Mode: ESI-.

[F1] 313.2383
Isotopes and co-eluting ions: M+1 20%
strong (>30%): 201.113 [C10H17O4-] 313.238 [C18H33O4- precursor]
medium (5-30%): 75.008 [C2H3O3-] 112.012 125.046 129.092 [C7H13O2-] 135.177 171.102 [C9H15O3-] 183.139 [C11H19O2-] 255.233 [C16H31O2- (loss of C2H2O2)] 277.216 [C18H29O2- (loss of 2 H2O)] 295.228 [C18H31O3- (loss of H2O)]
Which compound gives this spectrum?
Composition C18H33O4-; not identified further. Retention 545 s. CE 30.

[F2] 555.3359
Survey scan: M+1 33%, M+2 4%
strong (>30%): 339.327 [C22H43O2-] 555.336 [C30H51O7S- precursor]
weak (<5%): 79.957 80.965 475.378
What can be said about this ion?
C30H51O7S-; most likely C30H52O7S as [M-H]-. No structure assigned. Retention 550 s. CE 30.

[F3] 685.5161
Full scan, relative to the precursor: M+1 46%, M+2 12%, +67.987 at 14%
strong (>30%): 127.051 [C5H7N2O2-] 145.062 [C5H9N2O3-] 279.233 [C18H31O2-] 685.516 [C41H69N2O6- precursor]
medium (5-30%): 361.286 [C22H37N2O2-] 379.296 [C22H39N2O3-] 405.276 [C23H37N2O4-] 667.505 [C41H67N2O5- (loss of H2O)]
weak (<5%): 109.041 [C5H5N2O-] 128.035 [C5H6NO3-] 317.260 [C20H33N2O-] 335.270 [C20H35N2O2-] 343.275 [C22H35N2O-] 423.286 [C23H39N2O5-]
Identity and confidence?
Composition C41H69N2O6-; not identified further. Retention 544 s. CE 30.

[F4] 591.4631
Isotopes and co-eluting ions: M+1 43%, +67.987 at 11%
strong (>30%): 279.233 [C18H31O2-] 281.248 [C18H33O2-] 291.196 [C18H27O3-] 309.207 [C18H29O4-] 311.222 [C18H31O4-]
medium (5-30%): 112.985 171.102 [C9H15O3-] 209.118 [C12H17O3-] 293.212 [C18H29O3-] 295.227 [C18H31O3-] 297.243 [C18H33O3-] 327.217 [C18H31O5-] 329.233 [C18H33O5-] 591.461 [C36H63O6- precursor]
Which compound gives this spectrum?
C36H63O6-; most likely C36H64O6 as [M-H]-. No structure assigned. Likely class: Fatty Acyls. Retention 545 s. CE 30.
Chance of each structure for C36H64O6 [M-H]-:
- CCCCCCCCC=CCCCCCCC(OC(=O)CCCCCCCC=CCCCCCCCC(=O)O)C(=O)O 0.11
- 12-(12-hydroxy-2-oxooctadec-9-enoyl)oxyoctadec-9-enoic acid, CCCCCCC(O)CC=CCCCCCCC(=O)C(=O)OC(CC=CCCCCCCCC(=O)O)CCCCCC 0.09
- CCCCCC=CCC=CCCCCCCCC(=O)OC(C=CC(CCCCCCCC(=O)O)OO)CCCCCC (in silico) 0.03
- something else 0.77

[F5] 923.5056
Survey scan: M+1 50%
strong (>30%): 152.996 [C3H6O5P-]
medium (5-30%): 78.959 [O3P-] 171.006 [C3H8O6P-] 279.233 [C18H31O2-] 433.236
weak (<5%): 569.229 923.510 [C45H81O15P2- precursor]
Best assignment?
C45H82O15P2, [M-H]-: *OCC(O)COP(=O)(O)OCC(O)COP(=O)(O)OCC(O)CO* with * = 2 chains, 36:4 in total or an isomer (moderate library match). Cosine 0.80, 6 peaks. Retention 545 s. CE 30.

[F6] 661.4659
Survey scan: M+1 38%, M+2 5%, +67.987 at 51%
strong (>30%): 233.116 [C12H18NaO3-] 281.248 [C18H33O2-] 311.223 [C18H31O4-]
medium (5-30%): 211.134 [C12H19O3-] 219.100 [C11H16NaO3-] 293.212 [C18H29O3-] 333.206 431.353 [C28H47O3-] 593.480 615.461 [C36H64NaO6- (loss of CH2O2)]
weak (<5%): 83.876 207.100 [C10H16NaO3-] 254.809 315.193 [C18H28NaO3-]
What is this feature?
Composition C37H66NaO8-; not identified further. This ion alone may not settle the call. Retention 546 s. CE 30.

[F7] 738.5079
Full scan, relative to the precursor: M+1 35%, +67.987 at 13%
strong (>30%): 279.233 [C18H31O2-]
medium (5-30%): 152.995 [C3H6O5P-] 738.507 [C41H73NO8P- precursor]
weak (<5%): 78.938 152.180 173.029 189.987 277.217 281.248 [C18H33O2-] 293.212 305.163 351.871 376.177 604.524
Which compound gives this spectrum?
C41H73NO8P-; most likely C41H74NO8P as [M-H]-. No structure assigned. Retention 549 s. CE 30.

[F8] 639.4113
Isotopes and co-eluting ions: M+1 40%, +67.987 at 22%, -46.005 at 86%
strong (>30%): 431.353 [C28H47O3-]
weak (<5%): 165.055 431.318
Annotation?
Composition C35H59O10-; not identified further. Retention 549 s. CE 30.

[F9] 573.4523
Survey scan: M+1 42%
strong (>30%): 279.233 [C18H31O2-] 293.212 [C18H29O3-]
medium (5-30%): 171.102 [C9H15O3-] 275.202 [C18H27O2-] 277.217 [C18H29O2-] 295.228 [C18H31O3-] 311.222 [C18H31O4-] 573.451 [C36H61O5- precursor]
weak (<5%): 75.048 162.157 313.237 504.789
Which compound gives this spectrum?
Composition C36H61O5-; not identified further. Retention 547 s. CE 30.

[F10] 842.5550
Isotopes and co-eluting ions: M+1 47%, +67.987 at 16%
strong (>30%): 279.233 [C18H31O2-] 281.249 [C18H33O2-] 293.212 [C18H29O3-] 295.228 [C18H31O3-]
medium (5-30%): 106.846 266.229 277.217 [C18H29O2-] 307.338 [C22H43-] 405.683 419.450 494.707 706.551 782.536 [C43H77NO9P- (loss of C2H4O2)] 797.480
Annotation?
Lipid PC 36:4;O (C44H80NO9P, [M+HCOO]-); chains and positions are not fixed. Retention 547 s. CE 30.

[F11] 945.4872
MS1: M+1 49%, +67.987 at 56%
strong (>30%): 152.996 591.209
medium (5-30%): 141.070 [C11H9-] 168.942 195.023 272.294 279.233 [C18H31O2-] 340.982 407.260 407.293 473.429 673.327 839.861 945.492 [C45H80NaO15P2- precursor]
Annotation?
DLCL 36:4, CCCCCC=CC=CCCCCCCCCC(=O)OCC(O)COP(=O)(O)OCC(O)COP(=O)(O)OCC(O)COC(=O)CCCCCCCCC=CC=CCCCCC or a close isomer (C45H82O15P2, [M+Na-2H]-). This ion alone may not settle the call. Retention 549 s. CE 30.

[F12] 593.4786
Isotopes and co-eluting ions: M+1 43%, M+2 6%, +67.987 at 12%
strong (>30%): 281.248 [C18H33O2-] 311.223 [C18H31O4-]
medium (5-30%): 211.134 [C12H19O3-] 293.212 [C18H29O3-] 329.233 [C18H33O5-] 431.353 [C28H47O3-] 593.479 [C36H65O6- precursor]
weak (<5%): 171.102 [C9H15O3-]
What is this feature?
Composition C36H65O6-; not identified further. Retention 550 s. CE 30.

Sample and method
Source: Helicoverpa armigera
MS platform: Thermo Fusion Tribrid Orbitrap
Run details: medium: artificial diet; time: early response (0.5-6 h); treatment: artificial diet (control); material: whole larvae; method: negative mode; sample source: Early
Study: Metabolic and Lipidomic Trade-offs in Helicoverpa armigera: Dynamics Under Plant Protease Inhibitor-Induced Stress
